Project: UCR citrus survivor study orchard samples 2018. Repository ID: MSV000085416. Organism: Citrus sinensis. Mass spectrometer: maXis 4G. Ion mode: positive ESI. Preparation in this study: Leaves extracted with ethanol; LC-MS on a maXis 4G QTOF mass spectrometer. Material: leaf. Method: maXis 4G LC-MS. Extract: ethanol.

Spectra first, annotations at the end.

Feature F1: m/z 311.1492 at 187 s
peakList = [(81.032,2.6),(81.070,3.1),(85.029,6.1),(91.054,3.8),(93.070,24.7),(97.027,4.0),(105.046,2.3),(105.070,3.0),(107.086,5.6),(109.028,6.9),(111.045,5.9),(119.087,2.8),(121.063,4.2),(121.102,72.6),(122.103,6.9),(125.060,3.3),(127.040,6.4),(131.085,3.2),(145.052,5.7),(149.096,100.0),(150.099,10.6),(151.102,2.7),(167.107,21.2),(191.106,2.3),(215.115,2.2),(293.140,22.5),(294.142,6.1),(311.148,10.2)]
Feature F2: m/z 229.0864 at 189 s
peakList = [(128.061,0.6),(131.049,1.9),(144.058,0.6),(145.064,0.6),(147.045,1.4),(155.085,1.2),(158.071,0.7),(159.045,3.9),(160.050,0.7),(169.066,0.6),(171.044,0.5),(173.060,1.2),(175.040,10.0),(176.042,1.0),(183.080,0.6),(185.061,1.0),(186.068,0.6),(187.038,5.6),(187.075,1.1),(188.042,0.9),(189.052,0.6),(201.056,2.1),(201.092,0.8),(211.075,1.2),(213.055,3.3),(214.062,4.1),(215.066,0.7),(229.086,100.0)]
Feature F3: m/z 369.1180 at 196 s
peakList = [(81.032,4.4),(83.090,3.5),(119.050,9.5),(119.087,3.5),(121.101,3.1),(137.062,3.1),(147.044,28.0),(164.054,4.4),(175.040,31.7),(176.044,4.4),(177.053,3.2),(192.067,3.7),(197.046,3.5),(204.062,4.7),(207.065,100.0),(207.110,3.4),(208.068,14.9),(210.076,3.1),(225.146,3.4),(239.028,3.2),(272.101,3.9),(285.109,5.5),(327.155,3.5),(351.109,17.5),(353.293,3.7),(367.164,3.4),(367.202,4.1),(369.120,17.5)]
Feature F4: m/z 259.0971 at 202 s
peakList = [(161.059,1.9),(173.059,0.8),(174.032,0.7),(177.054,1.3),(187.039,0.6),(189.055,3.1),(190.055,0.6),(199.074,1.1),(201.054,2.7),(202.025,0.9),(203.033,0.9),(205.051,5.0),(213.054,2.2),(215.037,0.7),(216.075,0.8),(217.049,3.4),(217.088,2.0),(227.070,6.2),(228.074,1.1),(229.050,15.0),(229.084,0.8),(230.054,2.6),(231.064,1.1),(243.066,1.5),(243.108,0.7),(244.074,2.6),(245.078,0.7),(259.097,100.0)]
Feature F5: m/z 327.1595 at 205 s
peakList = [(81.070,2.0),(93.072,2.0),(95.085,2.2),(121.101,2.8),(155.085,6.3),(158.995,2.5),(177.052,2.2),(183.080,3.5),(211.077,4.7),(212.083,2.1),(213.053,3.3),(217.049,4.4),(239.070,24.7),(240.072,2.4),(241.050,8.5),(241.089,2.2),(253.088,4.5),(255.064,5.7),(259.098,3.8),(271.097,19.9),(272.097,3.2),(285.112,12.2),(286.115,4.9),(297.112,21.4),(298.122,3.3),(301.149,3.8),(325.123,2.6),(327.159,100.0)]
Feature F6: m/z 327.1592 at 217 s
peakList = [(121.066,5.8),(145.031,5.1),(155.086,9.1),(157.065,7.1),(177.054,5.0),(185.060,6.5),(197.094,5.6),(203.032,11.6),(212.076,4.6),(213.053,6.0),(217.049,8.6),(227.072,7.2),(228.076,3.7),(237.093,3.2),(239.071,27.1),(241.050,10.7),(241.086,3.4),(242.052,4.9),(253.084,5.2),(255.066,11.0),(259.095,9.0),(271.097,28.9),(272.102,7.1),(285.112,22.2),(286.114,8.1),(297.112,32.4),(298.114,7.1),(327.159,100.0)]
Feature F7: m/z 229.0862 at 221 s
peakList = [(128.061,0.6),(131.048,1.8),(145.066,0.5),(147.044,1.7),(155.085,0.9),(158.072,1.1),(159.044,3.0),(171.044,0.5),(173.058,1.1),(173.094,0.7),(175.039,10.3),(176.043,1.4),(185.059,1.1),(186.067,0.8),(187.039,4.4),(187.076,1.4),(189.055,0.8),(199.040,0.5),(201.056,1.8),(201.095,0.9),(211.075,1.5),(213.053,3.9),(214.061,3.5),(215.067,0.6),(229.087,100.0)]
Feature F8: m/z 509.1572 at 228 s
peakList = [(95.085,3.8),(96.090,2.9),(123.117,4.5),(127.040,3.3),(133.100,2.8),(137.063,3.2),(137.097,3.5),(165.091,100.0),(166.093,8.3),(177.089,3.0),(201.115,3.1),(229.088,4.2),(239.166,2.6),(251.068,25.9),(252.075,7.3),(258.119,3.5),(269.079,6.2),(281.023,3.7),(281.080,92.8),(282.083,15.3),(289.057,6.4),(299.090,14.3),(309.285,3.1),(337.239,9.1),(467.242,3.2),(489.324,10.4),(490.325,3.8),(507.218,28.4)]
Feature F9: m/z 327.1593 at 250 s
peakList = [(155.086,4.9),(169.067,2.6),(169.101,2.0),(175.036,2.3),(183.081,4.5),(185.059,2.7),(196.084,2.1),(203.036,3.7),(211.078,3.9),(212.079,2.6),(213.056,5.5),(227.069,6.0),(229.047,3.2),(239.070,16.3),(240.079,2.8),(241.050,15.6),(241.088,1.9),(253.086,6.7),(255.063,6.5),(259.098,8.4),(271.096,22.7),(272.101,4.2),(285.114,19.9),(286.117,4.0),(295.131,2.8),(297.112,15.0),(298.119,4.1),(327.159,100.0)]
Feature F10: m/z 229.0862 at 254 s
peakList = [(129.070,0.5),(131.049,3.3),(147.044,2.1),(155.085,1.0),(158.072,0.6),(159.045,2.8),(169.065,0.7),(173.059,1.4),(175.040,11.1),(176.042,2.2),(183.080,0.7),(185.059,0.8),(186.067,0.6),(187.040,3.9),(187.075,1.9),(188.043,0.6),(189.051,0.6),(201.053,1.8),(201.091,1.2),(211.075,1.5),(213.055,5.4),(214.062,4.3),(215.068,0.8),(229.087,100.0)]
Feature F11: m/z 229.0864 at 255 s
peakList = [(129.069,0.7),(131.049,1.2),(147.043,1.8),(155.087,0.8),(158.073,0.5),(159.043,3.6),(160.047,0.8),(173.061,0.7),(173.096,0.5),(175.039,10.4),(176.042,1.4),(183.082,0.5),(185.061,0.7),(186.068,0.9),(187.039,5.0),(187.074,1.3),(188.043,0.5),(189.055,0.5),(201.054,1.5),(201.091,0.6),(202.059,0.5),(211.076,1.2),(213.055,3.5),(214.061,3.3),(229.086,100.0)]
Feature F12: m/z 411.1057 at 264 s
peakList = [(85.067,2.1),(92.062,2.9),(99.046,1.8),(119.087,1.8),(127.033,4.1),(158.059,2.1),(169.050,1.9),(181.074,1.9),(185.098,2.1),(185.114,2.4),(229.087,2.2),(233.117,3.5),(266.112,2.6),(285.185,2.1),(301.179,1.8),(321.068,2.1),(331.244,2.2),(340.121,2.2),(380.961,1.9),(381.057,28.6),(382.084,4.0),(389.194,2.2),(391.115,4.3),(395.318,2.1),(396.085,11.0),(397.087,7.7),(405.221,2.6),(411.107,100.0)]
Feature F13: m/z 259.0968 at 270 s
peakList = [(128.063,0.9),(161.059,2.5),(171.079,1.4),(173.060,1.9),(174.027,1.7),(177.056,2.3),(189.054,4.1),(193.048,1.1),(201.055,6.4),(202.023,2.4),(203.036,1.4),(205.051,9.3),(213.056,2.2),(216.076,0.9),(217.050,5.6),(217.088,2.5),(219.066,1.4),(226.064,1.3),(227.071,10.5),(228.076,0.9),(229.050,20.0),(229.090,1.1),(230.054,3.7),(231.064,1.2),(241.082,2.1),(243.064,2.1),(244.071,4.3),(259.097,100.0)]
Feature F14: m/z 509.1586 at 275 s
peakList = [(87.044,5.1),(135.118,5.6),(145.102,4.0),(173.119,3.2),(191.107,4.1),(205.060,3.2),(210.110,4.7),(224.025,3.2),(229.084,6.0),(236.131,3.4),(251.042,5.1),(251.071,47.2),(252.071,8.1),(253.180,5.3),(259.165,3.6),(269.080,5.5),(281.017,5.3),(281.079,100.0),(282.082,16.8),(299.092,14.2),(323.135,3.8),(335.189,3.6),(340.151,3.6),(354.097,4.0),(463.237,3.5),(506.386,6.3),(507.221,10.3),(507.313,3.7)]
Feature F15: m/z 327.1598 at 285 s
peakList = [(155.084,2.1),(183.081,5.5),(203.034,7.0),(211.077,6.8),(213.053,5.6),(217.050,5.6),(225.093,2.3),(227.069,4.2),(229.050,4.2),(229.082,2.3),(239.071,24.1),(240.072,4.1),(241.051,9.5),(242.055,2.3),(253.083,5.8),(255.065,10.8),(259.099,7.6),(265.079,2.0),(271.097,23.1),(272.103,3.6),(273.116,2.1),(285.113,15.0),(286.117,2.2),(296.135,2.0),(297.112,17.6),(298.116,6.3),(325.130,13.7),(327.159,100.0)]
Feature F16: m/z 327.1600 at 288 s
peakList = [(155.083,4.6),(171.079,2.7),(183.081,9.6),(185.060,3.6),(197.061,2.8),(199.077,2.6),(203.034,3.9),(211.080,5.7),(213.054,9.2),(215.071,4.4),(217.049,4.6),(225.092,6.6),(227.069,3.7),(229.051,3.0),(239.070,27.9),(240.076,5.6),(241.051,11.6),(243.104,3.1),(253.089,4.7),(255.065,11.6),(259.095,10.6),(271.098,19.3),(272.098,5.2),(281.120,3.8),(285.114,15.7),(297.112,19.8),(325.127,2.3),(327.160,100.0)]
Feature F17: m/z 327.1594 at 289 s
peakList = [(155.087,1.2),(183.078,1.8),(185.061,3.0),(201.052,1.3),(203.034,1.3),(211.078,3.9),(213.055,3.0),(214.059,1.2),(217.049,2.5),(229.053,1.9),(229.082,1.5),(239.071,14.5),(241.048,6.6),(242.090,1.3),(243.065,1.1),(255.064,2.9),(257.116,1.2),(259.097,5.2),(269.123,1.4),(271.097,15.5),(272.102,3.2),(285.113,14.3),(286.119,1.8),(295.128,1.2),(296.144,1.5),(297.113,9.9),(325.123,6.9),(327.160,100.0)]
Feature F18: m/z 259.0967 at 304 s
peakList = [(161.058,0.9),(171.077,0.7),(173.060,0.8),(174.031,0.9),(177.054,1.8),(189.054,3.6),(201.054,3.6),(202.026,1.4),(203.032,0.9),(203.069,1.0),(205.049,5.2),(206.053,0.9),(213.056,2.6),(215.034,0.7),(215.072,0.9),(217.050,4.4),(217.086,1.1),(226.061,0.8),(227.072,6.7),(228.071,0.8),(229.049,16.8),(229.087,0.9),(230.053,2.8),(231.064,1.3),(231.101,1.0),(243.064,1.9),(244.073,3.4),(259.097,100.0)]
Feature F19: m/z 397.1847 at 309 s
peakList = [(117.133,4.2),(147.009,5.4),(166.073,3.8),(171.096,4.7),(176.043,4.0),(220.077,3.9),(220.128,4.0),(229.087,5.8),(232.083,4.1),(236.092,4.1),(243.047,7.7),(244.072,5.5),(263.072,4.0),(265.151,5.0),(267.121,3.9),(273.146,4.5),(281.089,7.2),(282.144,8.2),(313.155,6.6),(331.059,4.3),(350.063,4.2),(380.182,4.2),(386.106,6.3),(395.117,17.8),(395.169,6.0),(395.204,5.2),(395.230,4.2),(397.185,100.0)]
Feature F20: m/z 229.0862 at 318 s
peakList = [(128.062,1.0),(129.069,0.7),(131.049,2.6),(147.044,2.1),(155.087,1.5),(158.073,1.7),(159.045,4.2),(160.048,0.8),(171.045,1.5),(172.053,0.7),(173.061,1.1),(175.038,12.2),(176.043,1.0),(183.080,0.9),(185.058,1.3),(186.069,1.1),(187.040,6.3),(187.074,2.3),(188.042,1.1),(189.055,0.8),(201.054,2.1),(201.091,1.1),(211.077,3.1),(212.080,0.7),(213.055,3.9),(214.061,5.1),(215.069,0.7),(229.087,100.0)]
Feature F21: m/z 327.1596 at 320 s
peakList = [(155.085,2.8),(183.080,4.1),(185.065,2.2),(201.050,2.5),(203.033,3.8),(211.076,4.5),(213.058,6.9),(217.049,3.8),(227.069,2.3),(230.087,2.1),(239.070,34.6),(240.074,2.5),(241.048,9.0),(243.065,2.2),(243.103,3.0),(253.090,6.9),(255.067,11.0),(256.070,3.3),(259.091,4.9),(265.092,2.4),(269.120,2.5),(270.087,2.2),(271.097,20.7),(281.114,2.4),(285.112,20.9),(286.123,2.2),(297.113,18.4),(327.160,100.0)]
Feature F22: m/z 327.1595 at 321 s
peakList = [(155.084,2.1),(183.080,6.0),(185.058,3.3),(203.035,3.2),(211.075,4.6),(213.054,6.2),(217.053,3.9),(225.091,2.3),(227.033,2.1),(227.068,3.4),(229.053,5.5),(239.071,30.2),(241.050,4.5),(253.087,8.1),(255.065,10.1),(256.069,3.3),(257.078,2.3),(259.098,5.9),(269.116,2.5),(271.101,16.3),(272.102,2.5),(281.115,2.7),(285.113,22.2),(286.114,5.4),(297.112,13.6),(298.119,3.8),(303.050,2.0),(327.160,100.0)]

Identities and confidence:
F1 (311.1492): Composition C16H23O6+; not identified further.
Peaks: 85.029 = C4H5O2+; 93.070 = C7H9+; 107.086 = C8H11+; 109.028 = C6H5O2+; 111.045 = C6H7O2+; 121.102 = C9H13+; 127.040 = C6H7O3+; 149.096 = C10H13O+; 167.107 = C10H15O2+; 293.140 = C16H21O5+; 311.148 = C16H23O6+ precursor
F2 (229.0864): Likely formula C14H12O3 ([M+H]+, ion C14H13O3+). Likely class: Coumarins and derivatives. (p = 0.98).
Peaks: 131.049 = C9H7O+; 147.045 = C9H7O2+; 155.085 = C12H11+; 159.045 = C10H7O2+; 169.066 = C12H9O+; 171.044 = C11H7O2+; 173.060 = C11H9O2+; 175.040 = C10H7O3+; 183.080 = C13H11O+; 187.075 = C12H11O2+; 201.056 = C12H9O3+; 213.055 = C13H9O3+; 214.062 = C13H10O3+•; 229.086 = C14H13O3+ precursor
Possible structures for C14H12O3 [M+H]+ (probability): 10% Seselin, CC1(C)C=Cc2c(ccc3ccc(=O)oc23)O1; 10% Xanthyletin, CC1(C)C=Cc2cc3ccc(=O)oc3cc2O1; 80% something else
F3 (369.1180): Likely formula C17H20O9 ([M+H]+, ion C17H21O9+). Likely class: Cinnamic acids and derivatives.
Peaks: 147.044 = C9H7O2+; 175.040 = C10H7O3+; 207.065 = C11H11O4+; 351.109 = C17H19O8+; 369.120 = C17H21O9+ precursor
F4 (259.0971): Likely formula C15H14O4 ([M+H]+, ion C15H15O4+). Likely class: Coumarins and derivatives.
Peaks: 161.059 = C10H9O2+; 173.059 = C11H9O2+; 189.055 = C11H9O3+; 201.054 = C12H9O3+; 203.033 = C11H7O4+; 213.054 = C13H9O3+; 217.049 = C12H9O4+; 227.070 = C14H11O3+; 229.050 = C13H9O4+; 231.064 = C13H11O4+; 243.066 = C14H11O4+; 244.074 = C14H12O4+•; 259.097 = C15H15O4+ precursor
Possible structures for C15H14O4 [M+H]+ (probability): 24% Xanthoxyletin, COc1c2c(cc3oc(=O)ccc13)OC(C)(C)C=C2; 7% 5-Methoxyseselin, COc1cc2c(c3oc(=O)ccc13)C=CC(C)(C)O2; 69% something else
F5 (327.1595): Likely formula C20H22O4 ([M+H]+, ion C20H23O4+).
Peaks: 81.070 = C6H9+; 95.085 = C7H11+; 121.101 = C9H13+; 155.085 = C12H11+; 183.080 = C13H11O+; 217.049 = C12H9O4+; 239.070 = C15H11O3+; 241.050 = C14H9O4+; 271.097 = C16H15O4+; 285.112 = C17H17O4+; 297.112 = C18H17O4+; 327.159 = C20H23O4+ precursor
Possible structures for C20H22O4 [M+H]+ (probability): 29% Dentatin, C=CC(C)(C)c1c2c(c(OC)c3ccc(=O)oc13)C=CC(C)(C)O2; 17% C=CC(C)(C)c1c(OC)c2c(c3ccc(=O)oc13)OC(C)(C)C=C2; 54% something else
F6 (327.1592): Likely formula C20H22O4 ([M+H]+, ion C20H23O4+).
Peaks: 121.066 = C8H9O+; 155.086 = C12H11+; 157.065 = C11H9O+; 177.054 = C10H9O3+; 185.060 = C12H9O2+; 217.049 = C12H9O4+; 239.071 = C15H11O3+; 241.050 = C14H9O4+; 241.086 = C15H13O3+; 255.066 = C15H11O4+; 271.097 = C16H15O4+; 285.112 = C17H17O4+; 297.112 = C18H17O4+; 327.159 = C20H23O4+ precursor
Possible structures for C20H22O4 [M+H]+ (probability): 29% Dentatin, C=CC(C)(C)c1c2c(c(OC)c3ccc(=O)oc13)C=CC(C)(C)O2; 17% C=CC(C)(C)c1c(OC)c2c(c3ccc(=O)oc13)OC(C)(C)C=C2; 54% something else
F7 (229.0862): Likely formula C14H12O3 ([M+H]+, ion C14H13O3+). Likely class: Coumarins and derivatives. (p = 0.98).
Peaks: 145.066 = C10H9O+; 147.044 = C9H7O2+; 155.085 = C12H11+; 158.072 = C11H10O+•; 159.044 = C10H7O2+; 171.044 = C11H7O2+; 175.039 = C10H7O3+; 185.059 = C12H9O2+; 187.039 = C11H7O3+; 187.076 = C12H11O2+; 189.055 = C11H9O3+; 199.040 = C12H7O3+; 201.056 = C12H9O3+; 211.075 = C14H11O2+; 229.087 = C14H13O3+ precursor
Possible structures for C14H12O3 [M+H]+ (probability): 19% Seselin, CC1(C)C=Cc2c(ccc3ccc(=O)oc23)O1; 11% Xanthyletin, CC1(C)C=Cc2cc3ccc(=O)oc3cc2O1; 70% something else
F8 (509.1572): No confident match or formula.
F9 (327.1593): Likely formula C20H22O4 ([M+H]+, ion C20H23O4+). (p = 0.97).
Peaks: 155.086 = C12H11+; 169.101 = C13H13+; 183.081 = C13H11O+; 239.070 = C15H11O3+; 240.079 = C15H12O3+•; 241.050 = C14H9O4+; 253.086 = C16H13O3+; 271.096 = C16H15O4+; 297.112 = C18H17O4+; 327.159 = C20H23O4+ precursor
Possible structures for C20H22O4 [M+H]+ (probability): 29% Dentatin, C=CC(C)(C)c1c2c(c(OC)c3ccc(=O)oc13)C=CC(C)(C)O2; 17% C=CC(C)(C)c1c(OC)c2c(c3ccc(=O)oc13)OC(C)(C)C=C2; 54% something else
F10 (229.0862): Likely formula C14H12O3 ([M+H]+, ion C14H13O3+). Likely class: Coumarins and derivatives.
Peaks: 129.070 = C10H9+; 131.049 = C9H7O+; 147.044 = C9H7O2+; 155.085 = C12H11+; 159.045 = C10H7O2+; 169.065 = C12H9O+; 173.059 = C11H9O2+; 175.040 = C10H7O3+; 183.080 = C13H11O+; 187.040 = C11H7O3+; 187.075 = C12H11O2+; 201.091 = C13H13O2+; 211.075 = C14H11O2+; 213.055 = C13H9O3+; 214.062 = C13H10O3+•; 229.087 = C14H13O3+ precursor
Possible structures for C14H12O3 [M+H]+ (probability): 19% Seselin, CC1(C)C=Cc2c(ccc3ccc(=O)oc23)O1; 11% Xanthyletin, CC1(C)C=Cc2cc3ccc(=O)oc3cc2O1; 70% something else
F11 (229.0864): Likely formula C14H12O3 ([M+H]+, ion C14H13O3+). Likely class: Coumarins and derivatives.
Peaks: 129.069 = C10H9+; 131.049 = C9H7O+; 147.043 = C9H7O2+; 159.043 = C10H7O2+; 173.061 = C11H9O2+; 173.096 = C12H13O+; 175.039 = C10H7O3+; 187.039 = C11H7O3+; 189.055 = C11H9O3+; 201.091 = C13H13O2+; 211.076 = C14H11O2+; 213.055 = C13H9O3+; 229.086 = C14H13O3+ precursor
Possible structures for C14H12O3 [M+H]+ (probability): 19% Seselin, CC1(C)C=Cc2c(ccc3ccc(=O)oc23)O1; 11% Xanthyletin, CC1(C)C=Cc2cc3ccc(=O)oc3cc2O1; 70% something else
F12 (411.1057): Composition C20H20NaO8+; not identified further.
Peaks: 92.062 = C7H8+•; 169.050 = C8H9O4+; 229.087 = C14H13O3+; 233.117 = C14H17O3+; 381.057 = C18H14NaO8+; 411.107 = C20H20NaO8+ precursor
Possible structures for C20H20O8 [M+Na]+ (probability): 7% Artemetin, COc1ccc(-c2oc3cc(OC)c(OC)c(O)c3c(=O)c2OC)cc1OC; 5% Myricetin 3,7,3',4',5'-O-Methylether, COc1cc(O)c2c(=O)c(OC)c(-c3cc(OC)c(OC)c(OC)c3)oc2c1; 88% something else
F13 (259.0968): Likely formula C15H14O4 ([M+H]+, ion C15H15O4+). Likely class: Coumarins and derivatives.
Peaks: 161.059 = C10H9O2+; 173.060 = C11H9O2+; 189.054 = C11H9O3+; 201.055 = C12H9O3+; 205.051 = C11H9O4+; 213.056 = C13H9O3+; 217.050 = C12H9O4+; 227.071 = C14H11O3+; 229.050 = C13H9O4+; 259.097 = C15H15O4+ precursor
Possible structures for C15H14O4 [M+H]+ (probability): 24% Xanthoxyletin, COc1c2c(cc3oc(=O)ccc13)OC(C)(C)C=C2; 7% 5-Methoxyseselin, COc1cc2c(c3oc(=O)ccc13)C=CC(C)(C)O2; 69% something else
F14 (509.1586): No annotation.
F15 (327.1598): Likely formula C20H22O4 ([M+H]+, ion C20H23O4+). (p = 0.97).
Peaks: 183.081 = C13H11O+; 203.034 = C11H7O4+; 217.050 = C12H9O4+; 229.050 = C13H9O4+; 239.071 = C15H11O3+; 255.065 = C15H11O4+; 271.097 = C16H15O4+; 285.113 = C17H17O4+; 297.112 = C18H17O4+; 327.159 = C20H23O4+ precursor
Possible structures for C20H22O4 [M+H]+ (probability): 29% Dentatin, C=CC(C)(C)c1c2c(c(OC)c3ccc(=O)oc13)C=CC(C)(C)O2; 17% C=CC(C)(C)c1c(OC)c2c(c3ccc(=O)oc13)OC(C)(C)C=C2; 54% something else
F16 (327.1600): Likely formula C20H22O4 ([M+H]+, ion C20H23O4+). (p = 0.97).
Peaks: 183.081 = C13H11O+; 185.060 = C12H9O2+; 203.034 = C11H7O4+; 215.071 = C13H11O3+; 217.049 = C12H9O4+; 225.092 = C15H13O2+; 229.051 = C13H9O4+; 239.070 = C15H11O3+; 241.051 = C14H9O4+; 255.065 = C15H11O4+; 297.112 = C18H17O4+; 327.160 = C20H23O4+ precursor
Possible structures for C20H22O4 [M+H]+ (probability): 29% Dentatin, C=CC(C)(C)c1c2c(c(OC)c3ccc(=O)oc13)C=CC(C)(C)O2; 17% C=CC(C)(C)c1c(OC)c2c(c3ccc(=O)oc13)OC(C)(C)C=C2; 54% something else
F17 (327.1594): Likely formula C20H22O4 ([M+H]+, ion C20H23O4+). (p = 0.96).
Peaks: 185.061 = C12H9O2+; 203.034 = C11H7O4+; 213.055 = C13H9O3+; 217.049 = C12H9O4+; 239.071 = C15H11O3+; 243.065 = C14H11O4+; 259.097 = C15H15O4+; 271.097 = C16H15O4+; 285.113 = C17H17O4+; 297.113 = C18H17O4+; 327.160 = C20H23O4+ precursor
Possible structures for C20H22O4 [M+H]+ (probability): 29% Dentatin, C=CC(C)(C)c1c2c(c(OC)c3ccc(=O)oc13)C=CC(C)(C)O2; 17% C=CC(C)(C)c1c(OC)c2c(c3ccc(=O)oc13)OC(C)(C)C=C2; 54% something else
F18 (259.0967): Likely formula C15H14O4 ([M+H]+, ion C15H15O4+). Likely class: Coumarins and derivatives. (p = 0.91).
Peaks: 173.060 = C11H9O2+; 177.054 = C10H9O3+; 189.054 = C11H9O3+; 205.049 = C11H9O4+; 213.056 = C13H9O3+; 215.034 = C12H7O4+; 217.050 = C12H9O4+; 217.086 = C13H13O3+; 229.049 = C13H9O4+; 244.073 = C14H12O4+•; 259.097 = C15H15O4+ precursor
Possible structures for C15H14O4 [M+H]+ (probability): 24% Xanthoxyletin, COc1c2c(cc3oc(=O)ccc13)OC(C)(C)C=C2; 7% 5-Methoxyseselin, COc1cc2c(c3oc(=O)ccc13)C=CC(C)(C)O2; 69% something else
F19 (397.1847): Not annotated.
F20 (229.0862): Likely formula C14H12O3 ([M+H]+, ion C14H13O3+).
Peaks: 129.069 = C10H9+; 131.049 = C9H7O+; 147.044 = C9H7O2+; 158.073 = C11H10O+•; 159.045 = C10H7O2+; 171.045 = C11H7O2+; 175.038 = C10H7O3+; 183.080 = C13H11O+; 187.040 = C11H7O3+; 189.055 = C11H9O3+; 201.054 = C12H9O3+; 201.091 = C13H13O2+; 213.055 = C13H9O3+; 229.087 = C14H13O3+ precursor
Possible structures for C14H12O3 [M+H]+ (probability): 10% Seselin, CC1(C)C=Cc2c(ccc3ccc(=O)oc23)O1; 10% Xanthyletin, CC1(C)C=Cc2cc3ccc(=O)oc3cc2O1; 80% something else
F21 (327.1596): Likely formula C20H22O4 ([M+H]+, ion C20H23O4+).
Peaks: 183.080 = C13H11O+; 211.076 = C14H11O2+; 217.049 = C12H9O4+; 239.070 = C15H11O3+; 243.065 = C14H11O4+; 243.103 = C15H15O3+; 271.097 = C16H15O4+; 285.112 = C17H17O4+; 297.113 = C18H17O4+; 327.160 = C20H23O4+ precursor
Possible structures for C20H22O4 [M+H]+ (probability): 29% Dentatin, C=CC(C)(C)c1c2c(c(OC)c3ccc(=O)oc13)C=CC(C)(C)O2; 17% C=CC(C)(C)c1c(OC)c2c(c3ccc(=O)oc13)OC(C)(C)C=C2; 54% something else
F22 (327.1595): Likely formula C20H22O4 ([M+H]+, ion C20H23O4+). (p = 0.98).
Peaks: 183.080 = C13H11O+; 203.035 = C11H7O4+; 211.075 = C14H11O2+; 213.054 = C13H9O3+; 225.091 = C15H13O2+; 239.071 = C15H11O3+; 241.050 = C14H9O4+; 253.087 = C16H13O3+; 255.065 = C15H11O4+; 259.098 = C15H15O4+; 285.113 = C17H17O4+; 297.112 = C18H17O4+; 327.160 = C20H23O4+ precursor
Possible structures for C20H22O4 [M+H]+ (probability): 29% Dentatin, C=CC(C)(C)c1c2c(c(OC)c3ccc(=O)oc13)C=CC(C)(C)O2; 17% C=CC(C)(C)c1c(OC)c2c(c3ccc(=O)oc13)OC(C)(C)C=C2; 54% something else
